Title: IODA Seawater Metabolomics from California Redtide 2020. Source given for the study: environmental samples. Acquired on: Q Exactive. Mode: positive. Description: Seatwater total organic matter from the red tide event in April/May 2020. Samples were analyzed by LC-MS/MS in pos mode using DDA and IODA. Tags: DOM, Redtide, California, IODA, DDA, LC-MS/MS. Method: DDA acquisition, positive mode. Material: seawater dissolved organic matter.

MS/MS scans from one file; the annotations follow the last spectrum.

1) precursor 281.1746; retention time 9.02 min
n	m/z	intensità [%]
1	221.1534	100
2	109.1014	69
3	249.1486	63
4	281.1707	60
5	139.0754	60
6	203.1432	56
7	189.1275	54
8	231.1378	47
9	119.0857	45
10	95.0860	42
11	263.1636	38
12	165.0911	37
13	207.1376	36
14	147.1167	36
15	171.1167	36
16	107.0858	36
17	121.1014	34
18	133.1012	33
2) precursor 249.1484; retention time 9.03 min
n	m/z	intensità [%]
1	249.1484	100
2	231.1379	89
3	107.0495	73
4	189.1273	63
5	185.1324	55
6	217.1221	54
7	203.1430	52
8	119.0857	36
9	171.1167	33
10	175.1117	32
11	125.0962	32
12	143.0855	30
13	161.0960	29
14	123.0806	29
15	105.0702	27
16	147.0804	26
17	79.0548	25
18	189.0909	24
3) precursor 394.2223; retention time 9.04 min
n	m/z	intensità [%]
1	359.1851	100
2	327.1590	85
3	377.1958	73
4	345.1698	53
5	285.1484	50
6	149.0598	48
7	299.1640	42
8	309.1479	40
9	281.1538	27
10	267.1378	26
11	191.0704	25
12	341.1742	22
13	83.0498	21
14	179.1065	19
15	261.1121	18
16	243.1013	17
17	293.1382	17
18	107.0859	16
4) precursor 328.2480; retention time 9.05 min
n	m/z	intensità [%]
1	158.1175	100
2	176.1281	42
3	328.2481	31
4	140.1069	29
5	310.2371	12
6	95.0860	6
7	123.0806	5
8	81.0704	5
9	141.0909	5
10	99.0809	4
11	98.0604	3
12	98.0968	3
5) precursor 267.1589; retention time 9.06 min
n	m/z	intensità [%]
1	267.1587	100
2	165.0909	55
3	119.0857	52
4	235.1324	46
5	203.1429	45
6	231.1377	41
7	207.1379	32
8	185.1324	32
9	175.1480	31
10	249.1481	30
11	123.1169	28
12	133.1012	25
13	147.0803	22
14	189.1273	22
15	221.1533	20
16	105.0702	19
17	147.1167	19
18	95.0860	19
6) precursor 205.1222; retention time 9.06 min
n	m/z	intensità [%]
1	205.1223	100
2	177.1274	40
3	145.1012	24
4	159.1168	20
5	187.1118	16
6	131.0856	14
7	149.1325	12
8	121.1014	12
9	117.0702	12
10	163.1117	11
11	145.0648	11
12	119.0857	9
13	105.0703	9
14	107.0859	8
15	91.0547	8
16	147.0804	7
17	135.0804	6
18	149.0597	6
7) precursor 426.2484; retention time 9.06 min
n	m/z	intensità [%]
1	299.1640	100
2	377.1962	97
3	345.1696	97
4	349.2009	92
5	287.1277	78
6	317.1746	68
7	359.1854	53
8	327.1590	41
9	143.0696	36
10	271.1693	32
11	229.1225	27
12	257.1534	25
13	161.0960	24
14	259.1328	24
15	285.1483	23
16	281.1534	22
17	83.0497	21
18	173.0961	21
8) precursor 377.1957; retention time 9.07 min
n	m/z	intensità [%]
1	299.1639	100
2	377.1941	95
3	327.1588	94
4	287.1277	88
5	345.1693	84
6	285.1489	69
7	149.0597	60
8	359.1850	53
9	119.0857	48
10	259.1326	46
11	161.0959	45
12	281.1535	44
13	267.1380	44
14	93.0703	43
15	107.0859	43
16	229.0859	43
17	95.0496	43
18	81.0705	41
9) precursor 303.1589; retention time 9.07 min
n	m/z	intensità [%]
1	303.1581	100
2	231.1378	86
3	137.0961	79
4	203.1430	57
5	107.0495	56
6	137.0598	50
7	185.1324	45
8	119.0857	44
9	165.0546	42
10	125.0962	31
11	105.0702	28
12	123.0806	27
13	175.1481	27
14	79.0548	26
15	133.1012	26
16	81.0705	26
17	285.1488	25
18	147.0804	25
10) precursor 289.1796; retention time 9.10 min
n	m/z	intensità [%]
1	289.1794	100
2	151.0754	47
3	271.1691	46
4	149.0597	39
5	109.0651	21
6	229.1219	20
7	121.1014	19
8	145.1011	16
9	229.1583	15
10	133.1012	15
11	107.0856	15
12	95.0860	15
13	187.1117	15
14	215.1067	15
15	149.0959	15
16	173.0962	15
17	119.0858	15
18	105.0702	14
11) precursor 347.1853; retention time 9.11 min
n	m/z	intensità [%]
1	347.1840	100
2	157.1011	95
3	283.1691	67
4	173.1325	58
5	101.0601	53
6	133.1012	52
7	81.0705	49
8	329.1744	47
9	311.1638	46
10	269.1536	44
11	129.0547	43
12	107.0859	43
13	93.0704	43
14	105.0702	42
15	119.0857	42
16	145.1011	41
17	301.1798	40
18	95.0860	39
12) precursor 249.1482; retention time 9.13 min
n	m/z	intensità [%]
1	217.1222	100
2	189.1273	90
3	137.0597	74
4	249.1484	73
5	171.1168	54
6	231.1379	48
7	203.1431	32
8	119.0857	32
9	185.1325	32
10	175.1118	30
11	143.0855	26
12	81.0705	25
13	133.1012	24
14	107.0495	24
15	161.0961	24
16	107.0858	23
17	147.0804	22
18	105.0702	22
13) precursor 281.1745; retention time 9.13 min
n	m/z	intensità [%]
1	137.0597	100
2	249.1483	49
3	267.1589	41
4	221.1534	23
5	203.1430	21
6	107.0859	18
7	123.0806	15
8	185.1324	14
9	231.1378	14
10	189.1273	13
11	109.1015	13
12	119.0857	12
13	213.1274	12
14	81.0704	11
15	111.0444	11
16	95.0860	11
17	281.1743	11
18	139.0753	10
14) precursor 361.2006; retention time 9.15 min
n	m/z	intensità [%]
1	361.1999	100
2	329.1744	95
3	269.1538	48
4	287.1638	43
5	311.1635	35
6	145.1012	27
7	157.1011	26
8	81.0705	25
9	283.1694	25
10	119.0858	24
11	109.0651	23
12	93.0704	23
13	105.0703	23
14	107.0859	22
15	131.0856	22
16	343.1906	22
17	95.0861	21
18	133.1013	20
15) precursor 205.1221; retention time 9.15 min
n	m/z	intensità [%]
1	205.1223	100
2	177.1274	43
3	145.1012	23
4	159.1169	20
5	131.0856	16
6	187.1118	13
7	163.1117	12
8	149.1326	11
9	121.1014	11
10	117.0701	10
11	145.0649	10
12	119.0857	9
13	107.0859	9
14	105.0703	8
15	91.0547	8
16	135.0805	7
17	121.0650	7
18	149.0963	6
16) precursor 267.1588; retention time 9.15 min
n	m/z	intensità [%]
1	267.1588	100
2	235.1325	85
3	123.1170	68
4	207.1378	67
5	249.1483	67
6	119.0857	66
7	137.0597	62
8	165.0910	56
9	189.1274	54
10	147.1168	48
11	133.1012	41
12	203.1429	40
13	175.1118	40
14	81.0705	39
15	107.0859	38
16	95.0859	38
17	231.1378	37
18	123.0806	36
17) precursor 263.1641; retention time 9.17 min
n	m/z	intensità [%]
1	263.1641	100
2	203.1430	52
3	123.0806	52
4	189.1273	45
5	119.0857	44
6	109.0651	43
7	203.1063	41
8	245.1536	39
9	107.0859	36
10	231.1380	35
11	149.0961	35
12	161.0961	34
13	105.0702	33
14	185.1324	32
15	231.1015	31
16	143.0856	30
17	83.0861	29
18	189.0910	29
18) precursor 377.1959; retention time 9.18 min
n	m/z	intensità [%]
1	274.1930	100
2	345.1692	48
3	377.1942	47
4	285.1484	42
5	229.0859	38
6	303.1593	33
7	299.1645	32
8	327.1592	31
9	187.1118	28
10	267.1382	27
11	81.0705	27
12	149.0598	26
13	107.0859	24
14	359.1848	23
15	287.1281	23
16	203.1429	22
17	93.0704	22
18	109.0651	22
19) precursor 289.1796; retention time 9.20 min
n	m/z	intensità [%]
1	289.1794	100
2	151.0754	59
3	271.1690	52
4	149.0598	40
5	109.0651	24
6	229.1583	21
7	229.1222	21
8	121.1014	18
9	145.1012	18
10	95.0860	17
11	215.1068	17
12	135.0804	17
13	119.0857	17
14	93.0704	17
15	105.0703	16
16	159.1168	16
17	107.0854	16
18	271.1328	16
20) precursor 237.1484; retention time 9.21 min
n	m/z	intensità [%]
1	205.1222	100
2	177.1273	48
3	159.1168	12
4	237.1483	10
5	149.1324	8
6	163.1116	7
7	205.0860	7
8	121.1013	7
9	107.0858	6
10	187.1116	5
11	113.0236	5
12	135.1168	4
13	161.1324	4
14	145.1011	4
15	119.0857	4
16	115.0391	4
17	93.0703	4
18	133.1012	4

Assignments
1 (281.1746): No annotation.
2 (249.1484): The ion is C15H21O3+.
Peaks: 249.1484 C15H21O3+ (precursor); 231.1379 C15H19O2+ loss of H2O; 217.1221 C14H17O2+ loss of CH4O; 203.1430 C14H19O+ loss of CH2O2; 189.1273 C13H17O+ loss of C2H4O2; 189.0909 C12H13O2+ loss of C3H8O; 185.1324 C14H17+ loss of CH2O2 + H2O; 175.1117 C12H15O+ loss of C3H6O2; 171.1167 C13H15+ loss of C2H6O3; 161.0960 C11H13O+ loss of C4H8O2; 147.0804 C10H11O+; 143.0855 C11H11+; 125.0962 C8H13O+; 123.0806 C8H11O+; 119.0857 C9H11+; 107.0495 C7H7O+; 105.0702 C8H9+; 79.0548 C6H7+
3 (394.2223): Ion C21H32NO6+, likely [M+NH4]+ of C21H28O6; structure open.
Peaks: 377.1958 C21H29O6+ loss of NH3; 359.1851 C21H27O5+ loss of H2O + NH3; 345.1698 C20H25O5+ loss of CH7NO; 341.1742 C21H25O4+ loss of 2 H2O + NH3; 327.1590 C20H23O4+ loss of CH9NO2; 309.1479 C20H21O3+ loss of CH11NO3; 299.1640 C19H23O3+ loss of C2H9NO3; 293.1382 C16H21O5+; 285.1484 C18H21O3+; 281.1538 C19H21O2+; 267.1378 C18H19O2+; 261.1121 C15H17O4+; 191.0704 C11H11O3+; 179.1065 C11H15O2+; 149.0598 C9H9O2+; 107.0859 C8H11+; 83.0498 C5H7O+
4 (328.2480): [M+H]+ of C18H33NO4; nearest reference CC(C)CC1NC(=O)CCCCCCCC(C)OC(=O)CC1O, or a close isomer.
Peaks: 328.2481 C18H34NO4+ (precursor); 310.2371 C18H32NO3+ loss of H2O; 176.1281 C8H18NO3+; 158.1175 C8H16NO2+; 140.1069 C8H14NO+; 123.0806 C8H11O+
5 (267.1589): The ion is C15H23O4+.
Peaks: 267.1587 C15H23O4+ (precursor); 249.1481 C15H21O3+ loss of H2O; 235.1324 C14H19O3+ loss of CH4O; 231.1377 C15H19O2+ loss of 2 H2O; 221.1533 C14H21O2+ loss of CH2O2; 207.1379 C13H19O2+ loss of C2H4O2; 203.1429 C14H19O+ loss of CH2O2 + H2O; 189.1273 C13H17O+ loss of C2H6O3; 185.1324 C14H17+ loss of CH6O4; 175.1480 C13H19+ loss of C2H4O4; 165.0909 C10H13O2+; 147.1167 C11H15+; 147.0803 C10H11O+; 123.1169 C9H15+; 119.0857 C9H11+; 105.0702 C8H9+; 95.0860 C7H11+
6 (205.1222): The ion is C13H17O2+.
Peaks: 205.1223 C13H17O2+ (precursor); 187.1118 C13H15O+ loss of H2O; 177.1274 C12H17O+ loss of CO; 163.1117 C11H15O+ loss of C2H2O; 159.1168 C12H15+ loss of CH2O2; 149.1325 C11H17+ loss of C2O2; 149.0597 C9H9O2+ loss of C4H8; 147.0804 C10H11O+ loss of C3H6O; 145.0648 C10H9O+ loss of C3H8O; 119.0857 C9H11+ loss of C4H6O2; 117.0702 C9H9+ loss of C4H8O2; 107.0859 C8H11+ loss of C5H6O2; 105.0703 C8H9+; 91.0547 C7H7+
7 (426.2484): Ion C22H36NO7+, likely [M+NH4]+ of C22H32O7; structure open.
Peaks: 377.1962 C21H29O6+ loss of CH7NO; 359.1854 C21H27O5+ loss of CH9NO2; 349.2009 C20H29O5+ loss of C2H7NO2; 345.1696 C20H25O5+ loss of C2H11NO2; 327.1590 C20H23O4+ loss of C2H13NO3; 317.1746 C19H25O4+; 299.1640 C19H23O3+; 281.1534 C19H21O2+; 229.1225 C15H17O2+; 173.0961 C12H13O+; 161.0960 C11H13O+; 143.0696 C7H11O3+; 83.0497 C5H7O+
8 (377.1957): The ion is C21H29O6+.
Peaks: 377.1941 C21H29O6+ (precursor); 359.1850 C21H27O5+ loss of H2O; 345.1693 C20H25O5+ loss of CH4O; 327.1588 C20H23O4+ loss of CH6O2; 299.1639 C19H23O3+ loss of C2H6O3; 287.1277 C17H19O4+ loss of C4H10O2; 285.1489 C18H21O3+ loss of C3H8O3; 281.1535 C19H21O2+ loss of C2H8O4; 267.1380 C18H19O2+; 259.1326 C16H19O3+; 229.0859 C14H13O3+; 161.0959 C11H13O+; 149.0597 C9H9O2+; 119.0857 C9H11+; 107.0859 C8H11+; 95.0496 C6H7O+; 93.0703 C7H9+; 81.0705 C6H9+
9 (303.1589): The ion is C18H23O4+.
Peaks: 303.1581 C18H23O4+ (precursor); 285.1488 C18H21O3+ loss of H2O; 231.1378 C15H19O2+ loss of C3H4O2; 203.1430 C14H19O+; 185.1324 C14H17+; 175.1481 C13H19+; 165.0546 C9H9O3+; 147.0804 C10H11O+; 137.0961 C9H13O+; 137.0598 C8H9O2+; 125.0962 C8H13O+; 123.0806 C8H11O+; 119.0857 C9H11+; 107.0495 C7H7O+; 105.0702 C8H9+; 81.0705 C6H9+; 79.0548 C6H7+
10 (289.1796): The ion is C18H25O3+.
Peaks: 289.1794 C18H25O3+ (precursor); 271.1691 C18H23O2+ loss of H2O; 229.1583 C16H21O+ loss of C2H4O2; 229.1219 C15H17O2+ loss of C3H8O; 215.1067 C14H15O2+ loss of C4H10O; 187.1117 C13H15O+; 173.0962 C12H13O+; 151.0754 C9H11O2+; 149.0959 C10H13O+; 149.0597 C9H9O2+; 119.0858 C9H11+; 109.0651 C7H9O+; 107.0856 C8H11+; 105.0702 C8H9+; 95.0860 C7H11+
11 (347.1853): The ion is C20H27O5+.
Peaks: 347.1840 C20H27O5+ (precursor); 329.1744 C20H25O4+ loss of H2O; 311.1638 C20H23O3+ loss of 2 H2O; 301.1798 C19H25O3+ loss of CH2O2; 283.1691 C19H23O2+ loss of CH2O2 + H2O; 269.1536 C18H21O2+ loss of C2H6O3; 173.1325 C13H17+; 157.1011 C12H13+; 129.0547 C6H9O3+; 119.0857 C9H11+; 107.0859 C8H11+; 105.0702 C8H9+; 101.0601 C5H9O2+; 95.0860 C7H11+; 93.0704 C7H9+; 81.0705 C6H9+
12 (249.1482): The ion is C15H21O3+.
Peaks: 249.1484 C15H21O3+ (precursor); 231.1379 C15H19O2+ loss of H2O; 217.1222 C14H17O2+ loss of CH4O; 203.1431 C14H19O+ loss of CH2O2; 189.1273 C13H17O+ loss of C2H4O2; 185.1325 C14H17+ loss of CH2O2 + H2O; 175.1118 C12H15O+ loss of C3H6O2; 171.1168 C13H15+ loss of C2H6O3; 161.0961 C11H13O+ loss of C4H8O2; 147.0804 C10H11O+; 143.0855 C11H11+; 137.0597 C8H9O2+; 119.0857 C9H11+; 107.0858 C8H11+; 107.0495 C7H7O+; 105.0702 C8H9+; 81.0705 C6H9+
13 (281.1745): Ion C16H25O4+, likely [M+H]+ of C16H24O4; structure open.
Peaks: 281.1743 C16H25O4+ (precursor); 267.1589 C15H23O4+ loss of CH2; 249.1483 C15H21O3+ loss of CH4O; 231.1378 C15H19O2+ loss of CH6O2; 221.1534 C14H21O2+ loss of C2H4O2; 213.1274 C15H17O+ loss of CH8O3; 203.1430 C14H19O+ loss of C2H6O3; 189.1273 C13H17O+ loss of C3H8O3; 185.1324 C14H17+ loss of C2H8O4; 139.0753 C8H11O2+; 137.0597 C8H9O2+; 123.0806 C8H11O+; 119.0857 C9H11+; 111.0444 C6H7O2+; 109.1015 C8H13+; 107.0859 C8H11+; 95.0860 C7H11+; 81.0704 C6H9+
14 (361.2006): The ion is C21H29O5+.
Peaks: 361.1999 C21H29O5+ (precursor); 343.1906 C21H27O4+ loss of H2O; 329.1744 C20H25O4+ loss of CH4O; 311.1635 C20H23O3+ loss of CH6O2; 287.1638 C18H23O3+ loss of C3H6O2; 283.1694 C19H23O2+ loss of C2H6O3; 269.1538 C18H21O2+ loss of C3H8O3; 157.1011 C12H13+; 119.0858 C9H11+; 109.0651 C7H9O+; 107.0859 C8H11+; 105.0703 C8H9+; 95.0861 C7H11+; 93.0704 C7H9+; 81.0705 C6H9+
15 (205.1221): The ion is C13H17O2+.
Peaks: 205.1223 C13H17O2+ (precursor); 187.1118 C13H15O+ loss of H2O; 177.1274 C12H17O+ loss of CO; 163.1117 C11H15O+ loss of C2H2O; 159.1169 C12H15+ loss of CH2O2; 149.1326 C11H17+ loss of C2O2; 149.0963 C10H13O+ loss of C3H4O; 145.0649 C10H9O+ loss of C3H8O; 121.0650 C8H9O+ loss of C5H8O; 119.0857 C9H11+ loss of C4H6O2; 117.0701 C9H9+ loss of C4H8O2; 107.0859 C8H11+ loss of C5H6O2; 105.0703 C8H9+; 91.0547 C7H7+
16 (267.1588): The ion is C15H23O4+. May be an in-source fragment of 13.
Peaks: 267.1588 C15H23O4+ (precursor); 249.1483 C15H21O3+ loss of H2O; 235.1325 C14H19O3+ loss of CH4O; 231.1378 C15H19O2+ loss of 2 H2O; 207.1378 C13H19O2+ loss of C2H4O2; 203.1429 C14H19O+ loss of CH2O2 + H2O; 189.1274 C13H17O+ loss of C2H6O3; 175.1118 C12H15O+ loss of C3H8O3; 165.0910 C10H13O2+; 147.1168 C11H15+; 137.0597 C8H9O2+; 123.1170 C9H15+; 123.0806 C8H11O+; 119.0857 C9H11+; 107.0859 C8H11+; 95.0859 C7H11+; 81.0705 C6H9+
17 (263.1641): The ion is C16H23O3+.
Peaks: 263.1641 C16H23O3+ (precursor); 245.1536 C16H21O2+ loss of H2O; 231.1380 C15H19O2+ loss of CH4O; 203.1430 C14H19O+ loss of C2H4O2; 203.1063 C13H15O2+ loss of C3H8O; 189.1273 C13H17O+ loss of C3H6O2; 189.0910 C12H13O2+ loss of C4H10O; 185.1324 C14H17+ loss of C2H6O3; 161.0961 C11H13O+; 149.0961 C10H13O+; 143.0856 C11H11+; 123.0806 C8H11O+; 119.0857 C9H11+; 109.0651 C7H9O+; 107.0859 C8H11+; 105.0702 C8H9+; 83.0861 C6H11+
18 (377.1959): The ion is C21H29O6+.
Peaks: 377.1942 C21H29O6+ (precursor); 359.1848 C21H27O5+ loss of H2O; 345.1692 C20H25O5+ loss of CH4O; 327.1592 C20H23O4+ loss of CH6O2; 303.1593 C18H23O4+ loss of C3H6O2; 299.1645 C19H23O3+ loss of C2H6O3; 287.1281 C17H19O4+ loss of C4H10O2; 285.1484 C18H21O3+ loss of C3H8O3; 274.1930 C18H26O2+•; 267.1382 C18H19O2+; 229.0859 C14H13O3+; 203.1429 C14H19O+; 187.1118 C13H15O+; 149.0598 C9H9O2+; 109.0651 C7H9O+; 107.0859 C8H11+; 93.0704 C7H9+; 81.0705 C6H9+
19 (289.1796): The ion is C18H25O3+.
Peaks: 289.1794 C18H25O3+ (precursor); 271.1690 C18H23O2+ loss of H2O; 229.1583 C16H21O+ loss of C2H4O2; 229.1222 C15H17O2+ loss of C3H8O; 215.1068 C14H15O2+ loss of C4H10O; 159.1168 C12H15+; 151.0754 C9H11O2+; 149.0598 C9H9O2+; 119.0857 C9H11+; 109.0651 C7H9O+; 107.0854 C8H11+; 105.0703 C8H9+; 95.0860 C7H11+; 93.0704 C7H9+
20 (237.1484): Ion C14H21O3+, likely [M+H]+ of C14H20O3; structure open.
Peaks: 237.1483 C14H21O3+ (precursor); 205.1222 C13H17O2+ loss of CH4O; 187.1116 C13H15O+ loss of CH6O2; 177.1273 C12H17O+ loss of C2H4O2; 163.1116 C11H15O+ loss of C3H6O2; 161.1324 C12H17+ loss of C2H4O3; 159.1168 C12H15+ loss of C2H6O3; 149.1324 C11H17+ loss of C3H4O3; 135.1168 C10H15+; 119.0857 C9H11+; 115.0391 C5H7O3+; 113.0236 C5H5O3+; 107.0858 C8H11+
